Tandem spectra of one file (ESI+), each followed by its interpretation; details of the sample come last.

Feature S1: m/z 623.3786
70.0659 (548) C4H8N+
84.0815 (65) C5H10N+
86.0972 (199) C5H12N+
98.0607 (152) C5H8NO+
110.0720 (79) C5H8N3+
126.0552 (369) C6H8NO2+
195.1134 (171) C10H15N2O2+
203.1029 (469) C8H15N2O4+
300.1554 (447) C13H22N3O5+
397.2086 (1000) C18H29N4O6+
What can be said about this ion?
Likely formula C30H50N6O8 ([M+H]+, ion C30H51N6O8+). Class: Polypeptides. Confidence 0.95. Observed at 143 s.

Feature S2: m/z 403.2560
70.0659 (276) C4H8N+
72.0815 (429) C4H10N+
74.0608 (214) C3H8NO+
84.0815 (236) C5H10N+
86.0971 (1000) C5H12N+
129.1023 (164) C6H13N2O+
143.1181 (218) C7H15N2O+
171.1131 (180) C8H15N2O2+
173.1288 (183) C8H17N2O2+
233.1497 (237) C10H21N2O4+
What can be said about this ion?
Likely formula C18H34N4O6 ([M+H]+, ion C18H35N4O6+). Class: Polypeptides. Confidence 0.98. Observed at 142 s.

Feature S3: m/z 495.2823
70.0659 (428) C4H8N+
72.0815 (771) C4H10N+
84.0814 (287) C5H10N+
86.0971 (843) C5H12N+
110.0719 (209) C5H8N3+
120.0812 (372) C8H10N+
136.0760 (281) C8H10NO+
187.1443 (1000) C9H19N2O2+
215.1394 (502) C10H19N2O3+
281.1494 (233) C14H21N2O4+
Identity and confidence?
Likely formula C24H38N4O7 ([M+H]+, ion C24H39N4O7+). Class: Polypeptides. Confidence 0.98. Observed at 147 s.

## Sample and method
Species: Homo sapiens
Mass spectrometer: Q Exactive
Material: feces
Extract: methanol-water (1:1)
Method: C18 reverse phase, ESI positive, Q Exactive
Clinical group: rheumatoid arthritis
Time: visit T1
Treatment: anti-inflammatory diet
Study: Pilot Anti-inflammatory Diet in Rheumatoid Arthritis Patients with Active Disease
MassIVE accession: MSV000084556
